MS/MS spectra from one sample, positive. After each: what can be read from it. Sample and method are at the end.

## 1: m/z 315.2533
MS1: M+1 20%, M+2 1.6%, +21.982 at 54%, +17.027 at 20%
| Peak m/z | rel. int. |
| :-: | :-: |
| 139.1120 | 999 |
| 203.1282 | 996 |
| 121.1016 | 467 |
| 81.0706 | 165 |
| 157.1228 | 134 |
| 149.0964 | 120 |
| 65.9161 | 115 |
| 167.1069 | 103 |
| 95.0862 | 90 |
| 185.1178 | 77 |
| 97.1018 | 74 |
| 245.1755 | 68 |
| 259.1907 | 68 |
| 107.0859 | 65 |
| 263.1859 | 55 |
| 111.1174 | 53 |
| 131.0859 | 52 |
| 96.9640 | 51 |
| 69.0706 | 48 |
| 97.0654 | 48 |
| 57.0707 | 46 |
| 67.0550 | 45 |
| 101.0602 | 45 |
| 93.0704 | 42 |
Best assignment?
[M+H]+, C18H34O4, CCCCOC(=O)CCCCCCCCC(=O)OCCCC, Dibutyl sebacate [level 2]. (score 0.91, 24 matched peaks). RT 3.6 min. Energy setting: 27.5.
Peaks:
- m/z 57.0707 C4H9+
- m/z 67.0550 C5H7+
- m/z 69.0706 C5H9+
- m/z 81.0706 C6H9+
- m/z 93.0704 C7H9+
- m/z 95.0862 C7H11+
- m/z 97.0654 C6H9O+
- m/z 97.1018 C7H13+
- m/z 101.0602 C5H9O2+
- m/z 107.0859 C8H11+
- m/z 111.1174 C8H15+
- m/z 121.1016 C9H13+ (C9H22O4 lost)
- m/z 131.0859 C10H11+ (C8H24O4 lost)
- m/z 139.1120 C9H15O+ (C9H20O3 lost)
- m/z 149.0964 C10H13O+ (C8H22O3 lost)
- m/z 157.1228 C9H17O2+ (C9H18O2 lost)
- m/z 167.1069 C10H15O2+ (C8H20O2 lost)
- m/z 185.1178 C10H17O3+ (C8H18O lost)
- m/z 203.1282 C10H19O4+ (C8H16 lost)
- m/z 259.1907 C14H27O4+ (C4H8 lost)

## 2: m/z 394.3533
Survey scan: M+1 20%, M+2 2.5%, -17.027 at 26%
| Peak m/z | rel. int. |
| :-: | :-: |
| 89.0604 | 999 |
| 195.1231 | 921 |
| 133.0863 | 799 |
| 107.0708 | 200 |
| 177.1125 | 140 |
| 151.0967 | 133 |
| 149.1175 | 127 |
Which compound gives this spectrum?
Likely formula C21H44O5 ([M+NH4]+, ion C21H48NO5+). Likely class: Organooxygen compounds. (p = 0.97). RT 3.7 min. Energy setting: 27.5.
Ranked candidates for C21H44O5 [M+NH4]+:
- 2-[2-[2-(2-tridecoxyethoxy)ethoxy]ethoxy]ethanol, CCCCCCCCCCCCCOCCOCCOCCOCCO: 9%
- 2-[2-[2-(2-tridecan-7-yloxyethoxy)ethoxy]ethoxy]ethanol, CCCCCCC(CCCCCC)OCCOCCOCCOCCO: 6%
- CCCCCCCCCCCC(C)OCCOCCOCCOCCO (in silico): 4%
- other: 81%
Peaks:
- m/z 107.0708 C4H11O3+
- m/z 149.1175 C7H17O3+
- m/z 151.0967 C6H15O4+
- m/z 195.1231 C8H19O5+ (C13H29N lost)

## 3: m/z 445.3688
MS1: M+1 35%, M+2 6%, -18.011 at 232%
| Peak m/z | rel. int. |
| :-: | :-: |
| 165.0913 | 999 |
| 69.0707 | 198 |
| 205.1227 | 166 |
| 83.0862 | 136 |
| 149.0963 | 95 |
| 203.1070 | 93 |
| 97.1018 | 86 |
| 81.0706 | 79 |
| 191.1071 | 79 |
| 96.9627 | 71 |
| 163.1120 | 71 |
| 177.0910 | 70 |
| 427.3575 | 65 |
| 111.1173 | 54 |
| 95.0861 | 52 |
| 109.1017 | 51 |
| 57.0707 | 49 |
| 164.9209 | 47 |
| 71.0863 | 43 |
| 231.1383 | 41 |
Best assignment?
Composition C29H49O3+; not identified further. (p = 1.00). RT 3.8 min. Energy setting: 27.5.
Peaks:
- m/z 57.0707 C4H9+
- m/z 69.0707 C5H9+
- m/z 71.0863 C5H11+
- m/z 81.0706 C6H9+
- m/z 83.0862 C6H11+
- m/z 95.0861 C7H11+
- m/z 97.1018 C7H13+
- m/z 109.1017 C8H13+
- m/z 111.1173 C8H15+
- m/z 149.0963 C10H13O+
- m/z 163.1120 C11H15O+
- m/z 165.0913 C10H13O2+
- m/z 177.0910 C11H13O2+
- m/z 191.1071 C12H15O2+
- m/z 203.1070 C13H15O2+
- m/z 205.1227 C13H17O2+
- m/z 231.1383 C15H19O2+
- m/z 427.3575 C29H47O2+ (H2O lost)

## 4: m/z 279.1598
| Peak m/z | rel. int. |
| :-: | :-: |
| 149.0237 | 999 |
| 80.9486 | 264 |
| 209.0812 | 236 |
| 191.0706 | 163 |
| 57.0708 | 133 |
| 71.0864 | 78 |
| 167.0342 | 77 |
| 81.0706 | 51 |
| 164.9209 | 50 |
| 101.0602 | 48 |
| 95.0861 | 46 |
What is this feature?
Likely formula C16H22O4 ([M+H]+, ion C16H23O4+). Likely class: Benzene and substituted derivatives. (p = 0.97). RT 4.7 min. Energy setting: 27.5.
Ranked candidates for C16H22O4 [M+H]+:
- 2-O-pentan-2-yl 1-O-propyl benzene-1,2-dicarboxylate, CCCOC(=O)c1ccccc1C(=O)OC(C)CCC: 6%
- Dibutyl phthalate, CCCCOC(=O)c1ccccc1C(=O)OCCCC: 4%
- Diisobutyl phthalate, CC(C)COC(=O)c1ccccc1C(=O)OCC(C)C: 3%
- other: 87%
Peaks:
- m/z 57.0708 C4H9+
- m/z 71.0864 C5H11+
- m/z 81.0706 C6H9+ (C10H14O4 lost)
- m/z 95.0861 C7H11+ (C9H12O4 lost)
- m/z 101.0602 C5H9O2+ (C11H14O2 lost)
- m/z 149.0237 C8H5O3+ (C8H18O lost)
- m/z 167.0342 C8H7O4+ (C8H16 lost)
- m/z 191.0706 C11H11O3+ (C5H12O lost)
- m/z 209.0812 C11H13O4+ (C5H10 lost)

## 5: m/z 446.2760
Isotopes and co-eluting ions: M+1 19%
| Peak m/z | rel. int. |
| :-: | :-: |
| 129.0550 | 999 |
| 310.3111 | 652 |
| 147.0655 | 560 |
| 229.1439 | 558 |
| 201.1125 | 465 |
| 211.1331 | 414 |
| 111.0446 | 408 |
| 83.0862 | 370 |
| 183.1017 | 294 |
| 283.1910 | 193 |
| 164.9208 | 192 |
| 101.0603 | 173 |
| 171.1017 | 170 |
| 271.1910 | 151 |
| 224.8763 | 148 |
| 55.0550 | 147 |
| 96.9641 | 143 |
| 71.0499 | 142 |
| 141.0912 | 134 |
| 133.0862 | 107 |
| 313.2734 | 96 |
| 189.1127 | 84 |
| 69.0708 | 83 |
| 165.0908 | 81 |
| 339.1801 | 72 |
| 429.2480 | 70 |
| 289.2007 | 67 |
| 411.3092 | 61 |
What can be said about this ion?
Composition C22H40NO8+; not identified further. (p = 0.92). RT 4.9 min. Energy setting: 27.5.
Peaks:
- m/z 55.0550 C4H7+
- m/z 69.0708 C5H9+
- m/z 71.0499 C4H7O+
- m/z 83.0862 C6H11+
- m/z 101.0603 C5H9O2+
- m/z 111.0446 C6H7O2+
- m/z 129.0550 C6H9O3+
- m/z 133.0862 C6H13O3+
- m/z 141.0912 C8H13O2+
- m/z 147.0655 C6H11O4+
- m/z 165.0908 C10H13O2+
- m/z 171.1017 C9H15O3+
- m/z 183.1017 C10H15O3+
- m/z 189.1127 C9H17O4+
- m/z 201.1125 C10H17O4+
- m/z 211.1331 C12H19O3+
- m/z 229.1439 C12H21O4+
- m/z 271.1910 C15H27O4+ (C7H13NO4 lost)
- m/z 283.1910 C16H27O4+ (C6H13NO4 lost)

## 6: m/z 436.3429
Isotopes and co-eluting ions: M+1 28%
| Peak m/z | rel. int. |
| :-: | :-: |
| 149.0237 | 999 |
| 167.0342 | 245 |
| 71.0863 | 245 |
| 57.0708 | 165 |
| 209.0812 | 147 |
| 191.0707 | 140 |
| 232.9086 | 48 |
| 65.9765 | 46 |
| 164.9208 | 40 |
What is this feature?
Likely formula C26H42O4 ([M+NH4]+, ion C26H46NO4+). (p = 0.90). RT 5.6 min. Energy setting: 27.5.
Ranked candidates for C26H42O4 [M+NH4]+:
- Dinonyl phthalate, CCCCCCCCCOC(=O)c1ccccc1C(=O)OCCCCCCCCC: 11%
- Octyl decyl phthalate, CCCCCCCCCCOC(=O)c1ccccc1C(=O)OCCCCCCCC: 5%
- 1-O-heptyl 2-O-undecyl benzene-1,2-dicarboxylate, CCCCCCCCCCCOC(=O)c1ccccc1C(=O)OCCCCCCC: 4%
- bis(2-ethylheptyl) benzene-1,2-dicarboxylate, CCCCCC(CC)COC(=O)c1ccccc1C(=O)OCC(CC)CCCCC: 3%
- other: 77%
Peaks:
- m/z 57.0708 C4H9+
- m/z 71.0863 C5H11+
- m/z 149.0237 C8H5O3+
- m/z 167.0342 C8H7O4+
- m/z 191.0707 C11H11O3+
- m/z 209.0812 C11H13O4+

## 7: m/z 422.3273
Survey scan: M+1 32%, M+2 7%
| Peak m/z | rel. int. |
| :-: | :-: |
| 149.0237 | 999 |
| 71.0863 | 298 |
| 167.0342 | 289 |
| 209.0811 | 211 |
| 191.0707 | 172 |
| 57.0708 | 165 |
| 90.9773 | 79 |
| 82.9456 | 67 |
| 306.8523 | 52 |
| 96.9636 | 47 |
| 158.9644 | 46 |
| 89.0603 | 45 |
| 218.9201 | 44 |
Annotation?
Likely formula C25H40O4 ([M+NH4]+, ion C25H44NO4+). Likely class: Benzene and substituted derivatives. (p = 0.97). RT 5.6 min. Energy setting: 27.5.
Ranked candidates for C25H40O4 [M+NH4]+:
- 1-O-propyl 4-O-tetradecyl benzene-1,4-dicarboxylate, CCCCCCCCCCCCCCOC(=O)c1ccc(C(=O)OCCC)cc1: 19%
- other: 81%
Peaks:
- m/z 57.0708 C4H9+
- m/z 71.0863 C5H11+
- m/z 149.0237 C8H5O3+
- m/z 167.0342 C8H7O4+
- m/z 191.0707 C11H11O3+
- m/z 209.0811 C11H13O4+

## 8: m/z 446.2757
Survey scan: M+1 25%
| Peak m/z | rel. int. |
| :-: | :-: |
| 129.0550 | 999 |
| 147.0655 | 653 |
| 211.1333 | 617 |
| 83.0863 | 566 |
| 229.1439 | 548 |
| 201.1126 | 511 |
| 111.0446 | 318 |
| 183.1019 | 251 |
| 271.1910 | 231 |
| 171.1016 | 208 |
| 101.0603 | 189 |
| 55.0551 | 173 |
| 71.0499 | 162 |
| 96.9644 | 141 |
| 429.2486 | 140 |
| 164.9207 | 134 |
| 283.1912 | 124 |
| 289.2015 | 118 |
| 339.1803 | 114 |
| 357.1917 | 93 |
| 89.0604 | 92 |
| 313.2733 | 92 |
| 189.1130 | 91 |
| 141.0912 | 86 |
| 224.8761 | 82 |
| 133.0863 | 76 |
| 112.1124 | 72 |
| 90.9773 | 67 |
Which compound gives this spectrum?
Composition C22H40NO8+; not identified further. (p = 0.92). RT 5.7 min. Energy setting: 27.5.
Peaks:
- m/z 55.0551 C4H7+
- m/z 71.0499 C4H7O+
- m/z 83.0863 C6H11+
- m/z 89.0604 C4H9O2+
- m/z 101.0603 C5H9O2+
- m/z 111.0446 C6H7O2+
- m/z 129.0550 C6H9O3+
- m/z 133.0863 C6H13O3+
- m/z 141.0912 C8H13O2+
- m/z 147.0655 C6H11O4+
- m/z 171.1016 C9H15O3+
- m/z 183.1019 C10H15O3+
- m/z 189.1130 C9H17O4+
- m/z 201.1126 C10H17O4+
- m/z 211.1333 C12H19O3+
- m/z 229.1439 C12H21O4+
- m/z 271.1910 C15H27O4+ (C7H13NO4 lost)
- m/z 283.1912 C16H27O4+ (C6H13NO4 lost)
- m/z 289.2015 C15H29O5+ (C7H11NO3 lost)
- m/z 357.1917 C18H29O7+ (C4H11NO lost)

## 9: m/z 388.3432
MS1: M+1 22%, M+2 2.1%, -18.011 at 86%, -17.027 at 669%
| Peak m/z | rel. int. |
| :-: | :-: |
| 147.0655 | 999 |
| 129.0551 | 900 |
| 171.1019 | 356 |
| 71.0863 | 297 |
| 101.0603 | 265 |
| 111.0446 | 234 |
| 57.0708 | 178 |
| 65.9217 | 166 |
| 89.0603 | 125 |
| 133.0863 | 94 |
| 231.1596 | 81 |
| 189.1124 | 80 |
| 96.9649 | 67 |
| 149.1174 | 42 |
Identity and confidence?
C22H42O4, seen as [M+NH4]+; assigned to Di(2-ethylhexyl) adipate, CCCCC(CC)COC(=O)CCCCC(=O)OCC(CC)CCCC. Likely class: Fatty Acyls. (p = 0.90). RT 5.8 min. Energy setting: 27.5.
Ranked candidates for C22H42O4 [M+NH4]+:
- Di(2-ethylhexyl) adipate, CCCCC(CC)COC(=O)CCCCC(=O)OCC(CC)CCCC: 90%
- other: 10%
Peaks:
- m/z 57.0708 C4H9+
- m/z 71.0863 C5H11+
- m/z 101.0603 C5H9O2+
- m/z 111.0446 C6H7O2+
- m/z 129.0551 C6H9O3+
- m/z 147.0655 C6H11O4+
- m/z 149.1174 C7H17O3+
- m/z 171.1019 C9H15O3+
- m/z 189.1124 C9H17O4+ (C13H29N lost)
- m/z 231.1596 C12H23O4+ (C10H23N lost)

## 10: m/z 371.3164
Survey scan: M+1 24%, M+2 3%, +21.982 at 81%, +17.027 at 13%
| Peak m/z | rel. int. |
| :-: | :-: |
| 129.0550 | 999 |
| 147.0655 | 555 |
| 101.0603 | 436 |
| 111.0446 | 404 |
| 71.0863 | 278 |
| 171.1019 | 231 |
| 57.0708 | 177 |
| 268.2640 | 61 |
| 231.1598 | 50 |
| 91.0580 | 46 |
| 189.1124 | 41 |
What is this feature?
Putatively Di(2-ethylhexyl) adipate (C22H42O4, [M+H]+): CCCCC(CC)COC(=O)CCCCC(=O)OCC(CC)CCCC. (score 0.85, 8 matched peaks). RT 5.8 min. Energy setting: 27.5.
Peaks:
- m/z 57.0708 C4H9+
- m/z 71.0863 C5H11+
- m/z 101.0603 C5H9O2+
- m/z 111.0446 C6H7O2+
- m/z 129.0550 C6H9O3+
- m/z 147.0655 C6H11O4+

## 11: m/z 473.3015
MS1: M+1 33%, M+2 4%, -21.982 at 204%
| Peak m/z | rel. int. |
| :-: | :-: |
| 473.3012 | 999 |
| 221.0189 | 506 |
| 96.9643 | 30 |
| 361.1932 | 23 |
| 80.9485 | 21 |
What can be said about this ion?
Unknown. RT 6.0 min. Energy setting: 27.5.

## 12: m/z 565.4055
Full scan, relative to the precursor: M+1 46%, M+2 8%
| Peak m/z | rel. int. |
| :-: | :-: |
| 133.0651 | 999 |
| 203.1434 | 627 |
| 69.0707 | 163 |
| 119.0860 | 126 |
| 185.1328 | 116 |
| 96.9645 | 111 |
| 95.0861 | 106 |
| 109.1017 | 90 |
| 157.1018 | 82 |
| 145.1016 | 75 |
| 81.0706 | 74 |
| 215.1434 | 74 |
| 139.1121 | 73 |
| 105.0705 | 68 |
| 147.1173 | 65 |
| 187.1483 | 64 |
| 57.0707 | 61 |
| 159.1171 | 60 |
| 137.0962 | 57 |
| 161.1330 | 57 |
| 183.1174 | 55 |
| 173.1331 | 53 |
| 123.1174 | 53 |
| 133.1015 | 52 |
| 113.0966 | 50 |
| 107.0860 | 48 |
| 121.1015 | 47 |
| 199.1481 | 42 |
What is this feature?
[M+H]+ of C40H52O2. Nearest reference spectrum Canthaxanthin (Euglenanone), CC(C=CC=C(C)C=CC1=C(C)C(=O)CCC1(C)C)=CC=CC=C(C)C=CC=C(C)C=CC1=C(C)C(=O)CCC1(C)C; the fit is partial, so an isomer is as likely. RT 6.5 min. Energy setting: 27.5.
Peaks:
- m/z 69.0707 C5H9+
- m/z 81.0706 C6H9+
- m/z 95.0861 C7H11+
- m/z 105.0705 C8H9+
- m/z 107.0860 C8H11+
- m/z 109.1017 C8H13+
- m/z 113.0966 C7H13O+
- m/z 119.0860 C9H11+
- m/z 121.1015 C9H13+
- m/z 133.0651 C9H9O+
- m/z 133.1015 C10H13+
- m/z 137.0962 C9H13O+
- m/z 139.1121 C9H15O+
- m/z 145.1016 C11H13+
- m/z 147.1173 C11H15+
- m/z 157.1018 C12H13+
- m/z 159.1171 C12H15+
- m/z 173.1331 C13H17+
- m/z 183.1174 C14H15+
- m/z 185.1328 C14H17+
- m/z 187.1483 C14H19+
- m/z 199.1481 C15H19+
- m/z 203.1434 C14H19O+
- m/z 215.1434 C15H19O+

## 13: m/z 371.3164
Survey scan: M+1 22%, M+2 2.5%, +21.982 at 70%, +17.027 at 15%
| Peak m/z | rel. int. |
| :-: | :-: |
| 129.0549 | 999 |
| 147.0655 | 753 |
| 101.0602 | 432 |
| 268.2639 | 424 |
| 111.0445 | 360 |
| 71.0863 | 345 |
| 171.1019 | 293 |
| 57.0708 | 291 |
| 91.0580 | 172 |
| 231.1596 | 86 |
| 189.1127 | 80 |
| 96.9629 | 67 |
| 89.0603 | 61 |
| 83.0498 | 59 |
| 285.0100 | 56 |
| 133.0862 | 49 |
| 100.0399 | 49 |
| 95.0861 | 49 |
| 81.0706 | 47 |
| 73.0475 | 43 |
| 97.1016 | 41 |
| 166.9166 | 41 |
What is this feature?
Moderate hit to Di(2-ethylhexyl) adipate, CCCCC(CC)COC(=O)CCCCC(=O)OCC(CC)CCCC; C22H42O4 as [M+H]+. The formula is firmer than the structure. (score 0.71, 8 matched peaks). RT 6.7 min. Energy setting: 27.5.
Peaks:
- m/z 57.0708 C4H9+
- m/z 71.0863 C5H11+
- m/z 101.0602 C5H9O2+
- m/z 111.0445 C6H7O2+
- m/z 129.0549 C6H9O3+
- m/z 147.0655 C6H11O4+

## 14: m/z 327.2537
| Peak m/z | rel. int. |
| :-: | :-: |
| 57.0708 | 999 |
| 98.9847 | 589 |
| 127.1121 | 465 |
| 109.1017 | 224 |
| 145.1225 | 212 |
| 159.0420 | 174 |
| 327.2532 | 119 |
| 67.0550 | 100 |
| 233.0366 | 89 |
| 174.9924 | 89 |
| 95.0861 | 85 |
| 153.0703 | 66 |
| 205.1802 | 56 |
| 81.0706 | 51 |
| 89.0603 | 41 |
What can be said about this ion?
Composition C19H35O4+; not identified further. Possibly formed in the source. (p = 0.98). RT 7.0 min. Energy setting: 27.5.
Peaks:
- m/z 57.0708 C4H9+
- m/z 67.0550 C5H7+
- m/z 81.0706 C6H9+
- m/z 95.0861 C7H11+
- m/z 109.1017 C8H13+
- m/z 127.1121 C8H15O+
- m/z 145.1225 C8H17O2+ (C11H18O2 lost)
- m/z 205.1802 C11H25O3+ (C8H10O lost)
- m/z 327.2532 C19H35O4+ precursor

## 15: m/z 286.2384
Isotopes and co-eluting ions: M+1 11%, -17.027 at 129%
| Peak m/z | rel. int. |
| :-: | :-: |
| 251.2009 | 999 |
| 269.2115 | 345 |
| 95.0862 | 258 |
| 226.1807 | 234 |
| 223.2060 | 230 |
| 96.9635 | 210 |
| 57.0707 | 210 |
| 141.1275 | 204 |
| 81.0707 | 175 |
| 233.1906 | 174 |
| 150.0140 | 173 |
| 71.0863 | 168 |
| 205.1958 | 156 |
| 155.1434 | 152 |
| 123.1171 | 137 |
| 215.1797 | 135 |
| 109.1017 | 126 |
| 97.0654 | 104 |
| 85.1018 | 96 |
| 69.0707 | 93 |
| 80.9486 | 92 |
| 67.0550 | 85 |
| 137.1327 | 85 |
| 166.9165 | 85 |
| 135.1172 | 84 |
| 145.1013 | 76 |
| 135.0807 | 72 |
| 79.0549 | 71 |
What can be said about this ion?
Composition C16H32NO3+; not identified further. (p = 0.92). RT 7.3 min. Energy setting: 27.5.
Peaks:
- m/z 57.0707 C4H9+
- m/z 67.0550 C5H7+
- m/z 69.0707 C5H9+
- m/z 71.0863 C5H11+
- m/z 79.0549 C6H7+
- m/z 81.0707 C6H9+
- m/z 85.1018 C6H13+
- m/z 95.0862 C7H11+ (C9H21NO3 lost)
- m/z 97.0654 C6H9O+ (C10H23NO2 lost)
- m/z 109.1017 C8H13+ (C8H19NO3 lost)
- m/z 123.1171 C9H15+ (C7H17NO3 lost)
- m/z 135.0807 C9H11O+ (C7H21NO2 lost)
- m/z 135.1172 C10H15+ (C6H17NO3 lost)
- m/z 137.1327 C10H17+ (C6H15NO3 lost)
- m/z 141.1275 C9H17O+ (C7H15NO2 lost)
- m/z 145.1013 C11H13+ (C5H19NO3 lost)
- m/z 155.1434 C10H19O+ (C6H13NO2 lost)
- m/z 205.1958 C15H25+ (CH7NO3 lost)
- m/z 215.1797 C16H23+ (H9NO3 lost)
- m/z 223.2060 C15H27O+ (CH5NO2 lost)
- m/z 226.1807 C13H24NO2+ (C3H8O lost)
- m/z 233.1906 C16H25O+ (2 H2O + NH3 lost)
- m/z 251.2009 C16H27O2+ (H2O + NH3 lost)
- m/z 269.2115 C16H29O3+ (NH3 lost)

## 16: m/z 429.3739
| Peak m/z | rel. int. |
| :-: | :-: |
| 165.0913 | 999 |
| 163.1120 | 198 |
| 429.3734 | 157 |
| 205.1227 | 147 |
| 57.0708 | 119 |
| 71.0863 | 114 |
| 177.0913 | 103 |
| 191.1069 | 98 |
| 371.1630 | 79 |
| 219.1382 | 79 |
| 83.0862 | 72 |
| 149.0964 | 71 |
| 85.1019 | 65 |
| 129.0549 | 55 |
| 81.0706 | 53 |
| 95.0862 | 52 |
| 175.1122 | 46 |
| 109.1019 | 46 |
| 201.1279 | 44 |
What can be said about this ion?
Composition C29H49O2+; not identified further. Likely class: Prenol lipids. (p = 0.99). RT 7.6 min. Energy setting: 27.5.
Ranked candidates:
- Cc1c(C)c2c(c(C)c1O)C=CC(C)(CCCC(C)CCCC(C)CCCC(C)C)O2 as [M+H]+: 12%
- Tocopherylquinone, CC1=C(C)C(=O)C(CCC(C)(O)CCCC(C)CCCC(C)CCCC(C)C)=C(C)C1=O as [M+H-H2O]+: 9%
- Cc1c(C)c2c(c(C)c1O)CCC(C)(CCCC(C)CCCC(C)CCCC(C)(C)O)O2 as [M+H-H2O]+: 4%
- 13-hydroxy-alpha-tocopherol, Cc1c(C)c2c(c(C)c1O)CCC(C)(CCCC(C)CCCC(C)CCCC(C)CO)O2 as [M+H-H2O]+: 3%
- other: 72%
Peaks:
- m/z 57.0708 C4H9+
- m/z 71.0863 C5H11+
- m/z 81.0706 C6H9+
- m/z 83.0862 C6H11+
- m/z 85.1019 C6H13+
- m/z 95.0862 C7H11+
- m/z 109.1019 C8H13+
- m/z 149.0964 C10H13O+
- m/z 163.1120 C11H15O+
- m/z 165.0913 C10H13O2+
- m/z 175.1122 C12H15O+
- m/z 177.0913 C11H13O2+
- m/z 191.1069 C12H15O2+
- m/z 201.1279 C14H17O+
- m/z 205.1227 C13H17O2+
- m/z 219.1382 C14H19O2+
- m/z 429.3734 C29H49O2+ precursor

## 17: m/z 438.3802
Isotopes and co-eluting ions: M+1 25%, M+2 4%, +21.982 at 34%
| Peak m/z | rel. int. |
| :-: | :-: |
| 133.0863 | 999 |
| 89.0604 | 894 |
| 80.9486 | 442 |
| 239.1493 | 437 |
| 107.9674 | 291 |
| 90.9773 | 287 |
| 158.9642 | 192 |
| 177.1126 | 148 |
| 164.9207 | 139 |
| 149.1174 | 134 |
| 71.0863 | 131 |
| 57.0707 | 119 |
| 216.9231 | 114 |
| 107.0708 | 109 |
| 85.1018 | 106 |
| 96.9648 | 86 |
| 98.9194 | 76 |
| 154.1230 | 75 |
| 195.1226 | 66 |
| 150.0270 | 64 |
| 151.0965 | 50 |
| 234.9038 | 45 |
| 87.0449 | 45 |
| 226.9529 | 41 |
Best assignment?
Likely formula C23H48O6 ([M+NH4]+, ion C23H52NO6+). (p = 0.91). RT 7.8 min. Energy setting: 27.5.
Ranked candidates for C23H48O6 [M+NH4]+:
- 2-[2-[2-[2-(2-tridecoxyethoxy)ethoxy]ethoxy]ethoxy]ethanol, CCCCCCCCCCCCCOCCOCCOCCOCCOCCO: 30%
- CCCCCCCCCCCC(C)OCCOCCOCCOCCOCCO (in silico): 7%
- other: 63%
Peaks:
- m/z 57.0707 C4H9+
- m/z 71.0863 C5H11+
- m/z 85.1018 C6H13+
- m/z 87.0449 C4H7O2+
- m/z 107.0708 C4H11O3+
- m/z 149.1174 C7H17O3+
- m/z 151.0965 C6H15O4+
- m/z 154.1230 C9H16NO+
- m/z 239.1493 C10H23O6+ (C13H29N lost)

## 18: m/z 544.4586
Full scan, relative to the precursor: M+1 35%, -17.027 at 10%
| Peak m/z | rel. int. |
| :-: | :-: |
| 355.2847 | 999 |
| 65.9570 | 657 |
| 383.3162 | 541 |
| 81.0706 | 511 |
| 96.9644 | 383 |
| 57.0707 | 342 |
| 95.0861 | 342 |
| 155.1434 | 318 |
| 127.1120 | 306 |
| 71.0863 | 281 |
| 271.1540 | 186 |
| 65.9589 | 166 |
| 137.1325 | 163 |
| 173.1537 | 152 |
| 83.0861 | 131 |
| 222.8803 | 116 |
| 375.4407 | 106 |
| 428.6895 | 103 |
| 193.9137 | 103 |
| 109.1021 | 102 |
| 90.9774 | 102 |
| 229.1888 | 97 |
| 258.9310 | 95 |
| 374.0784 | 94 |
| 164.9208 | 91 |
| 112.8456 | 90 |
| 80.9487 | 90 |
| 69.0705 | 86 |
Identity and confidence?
Likely formula C31H58O6 ([M+NH4]+, ion C31H62NO6+). Likely class: Glycerolipids. (p = 0.97). RT 8.0 min. Energy setting: 27.5.
Peaks:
- m/z 57.0707 C4H9+
- m/z 69.0705 C5H9+
- m/z 71.0863 C5H11+
- m/z 81.0706 C6H9+
- m/z 83.0861 C6H11+
- m/z 95.0861 C7H11+
- m/z 109.1021 C8H13+
- m/z 127.1120 C8H15O+
- m/z 137.1325 C10H17+
- m/z 155.1434 C10H19O+
- m/z 173.1537 C10H21O2+
- m/z 355.2847 C21H39O4+ (C10H23NO2 lost)
- m/z 383.3162 C23H43O4+ (C8H19NO2 lost)

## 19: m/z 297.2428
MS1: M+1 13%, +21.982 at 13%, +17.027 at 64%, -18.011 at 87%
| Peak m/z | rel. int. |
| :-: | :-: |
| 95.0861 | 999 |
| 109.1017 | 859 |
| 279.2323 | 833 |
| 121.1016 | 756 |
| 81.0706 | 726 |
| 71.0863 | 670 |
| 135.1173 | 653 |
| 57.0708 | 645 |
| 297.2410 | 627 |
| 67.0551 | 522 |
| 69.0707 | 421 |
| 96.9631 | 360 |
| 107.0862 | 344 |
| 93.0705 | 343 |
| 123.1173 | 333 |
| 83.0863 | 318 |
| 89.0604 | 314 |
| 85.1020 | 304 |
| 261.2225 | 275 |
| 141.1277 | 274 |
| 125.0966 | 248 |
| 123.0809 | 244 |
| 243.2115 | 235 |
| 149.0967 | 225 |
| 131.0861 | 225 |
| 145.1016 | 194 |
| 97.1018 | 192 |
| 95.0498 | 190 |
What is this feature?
Not annotated. RT 8.1 min. Energy setting: 27.5.

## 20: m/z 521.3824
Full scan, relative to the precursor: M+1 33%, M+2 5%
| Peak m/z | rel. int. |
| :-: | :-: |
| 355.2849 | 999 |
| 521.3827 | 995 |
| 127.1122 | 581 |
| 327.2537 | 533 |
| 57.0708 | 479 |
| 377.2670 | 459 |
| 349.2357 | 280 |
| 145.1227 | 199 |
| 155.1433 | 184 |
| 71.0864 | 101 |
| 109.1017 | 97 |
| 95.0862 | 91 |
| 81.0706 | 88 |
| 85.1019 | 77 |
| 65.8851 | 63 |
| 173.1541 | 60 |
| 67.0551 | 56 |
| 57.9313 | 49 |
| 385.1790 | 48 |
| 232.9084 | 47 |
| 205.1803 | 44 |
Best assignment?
Likely formula C29H54O6 ([M+Na]+, ion C29H54NaO6+). (p = 0.99). RT 8.1 min. Energy setting: 27.5.
Peaks:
- m/z 57.0708 C4H9+
- m/z 67.0551 C5H7+
- m/z 71.0864 C5H11+
- m/z 81.0706 C6H9+
- m/z 85.1019 C6H13+
- m/z 95.0862 C7H11+
- m/z 109.1017 C8H13+
- m/z 127.1122 C8H15O+
- m/z 145.1227 C8H17O2+
- m/z 155.1433 C10H19O+
- m/z 173.1541 C10H21O2+
- m/z 205.1803 C11H25O3+
- m/z 327.2537 C19H35O4+ (C10H19NaO2 lost)
- m/z 349.2357 C19H34NaO4+ (C10H20O2 lost)
- m/z 355.2849 C21H39O4+ (C8H15NaO2 lost)
- m/z 377.2670 C21H38NaO4+ (C8H16O2 lost)
- m/z 521.3827 C29H54NaO6+ precursor

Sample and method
Species: Homo sapiens
MS platform: Thermo Q Exactive Orbitrap
Study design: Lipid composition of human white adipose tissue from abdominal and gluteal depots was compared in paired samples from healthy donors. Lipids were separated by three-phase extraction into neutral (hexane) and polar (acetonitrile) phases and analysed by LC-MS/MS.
Extract: acetonitrile phase (polar lipids)
Clinical group: healthy
Material: adipose tissue
Sample: extraction phase: ACN; chromatography: Reversed phase; Thermo Accucore C18 (150 x 2.1mm,2.6um)
Study: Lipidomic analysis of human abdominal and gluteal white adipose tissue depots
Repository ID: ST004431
